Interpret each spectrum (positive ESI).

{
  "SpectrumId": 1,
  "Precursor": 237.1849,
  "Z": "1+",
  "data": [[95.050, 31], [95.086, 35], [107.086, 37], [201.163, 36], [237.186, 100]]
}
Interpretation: Composition C15H25O2+; not identified further. RT = 19 s Collision energy 25.
Peak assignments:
  95.050 = C6H7O+
  95.086 = C7H11+
  107.086 = C8H11+
  237.186 = C15H25O2+ (precursor)
Ranked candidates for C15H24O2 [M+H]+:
  CC1(CO)CC2CC1C1C3CC(CO)C(C3)C21 17%
  CC1(CO)CC2CC1C1C3CC(CC3CO)C21 6%
  not listed 77%

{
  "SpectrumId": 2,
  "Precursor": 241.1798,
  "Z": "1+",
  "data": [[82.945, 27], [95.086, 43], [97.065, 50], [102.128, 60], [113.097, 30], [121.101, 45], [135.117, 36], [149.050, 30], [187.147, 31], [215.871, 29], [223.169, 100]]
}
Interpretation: Composition C14H25O3+; not identified further. RT = 18 s Collision energy 25.
Peak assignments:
  95.086 = C7H11+
  97.065 = C6H9O+
  113.097 = C7H13O+
  121.101 = C9H13+
  135.117 = C10H15+
  223.169 = C14H23O2+

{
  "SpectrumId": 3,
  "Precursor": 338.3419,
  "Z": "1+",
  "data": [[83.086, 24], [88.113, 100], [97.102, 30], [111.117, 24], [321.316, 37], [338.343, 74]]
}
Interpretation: C22H44NO+; most likely C22H43NO as [M+H]+. No structure assigned. RT = 28 s Collision energy 25.
Peak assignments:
  83.086 = C6H11+
  88.113 = C5H14N+
  97.102 = C7H13+
  111.117 = C8H15+
  321.316 = C22H41O+
  338.343 = C22H44NO+ (precursor)

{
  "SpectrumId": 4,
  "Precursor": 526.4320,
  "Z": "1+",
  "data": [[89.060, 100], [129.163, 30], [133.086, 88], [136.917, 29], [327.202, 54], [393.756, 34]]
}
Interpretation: C27H60NO8+; most likely C27H56O8 as [M+NH4]+. No structure assigned. Class: Organooxygen compounds. RT = 33 s Collision energy 25.
Peak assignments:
  327.202 = C14H31O8+
Ranked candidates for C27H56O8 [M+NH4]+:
  CCCCCCCCCCCCCOCCOCCOCCOCCOCCOCCOCCO 30%
  CC(C)CCCCCCCCCCOCCOCCOCCOCCOCCOCCOCCO 7%
  CCCCCCCCCCCC(C)OCCOCCOCCOCCOCCOCCOCCO (in silico) 4%
  not listed 59%

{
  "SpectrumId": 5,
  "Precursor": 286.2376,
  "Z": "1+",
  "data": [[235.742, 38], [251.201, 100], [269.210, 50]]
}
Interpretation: Composition C16H32NO3+; not identified further. RT = 7 s Collision energy 25.
Peak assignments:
  251.201 = C16H27O2+
Ranked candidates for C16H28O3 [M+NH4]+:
  3-oxo-2-pentyl-cyclopentanehexanoic acid, CCCCCC1C(=O)CCC1CCCCCC(=O)O 35%
  not listed 65%

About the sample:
Species: Homo sapiens
Instrument: Thermo Q Exactive Orbitrap
Genotype: STBD1 knockdown (shSTBD1)
Extract: methanol-chloroform lipid extraction
Strain: RCC4
Method: positive ion mode
Medium: DMEM with 10% fetal bovine serum
Material: renal cancer cells
Project: Targeted Lipidomic Profiling of STBD1 Knockdown in Clear Cell Renal Carcinoma Cells
Accession: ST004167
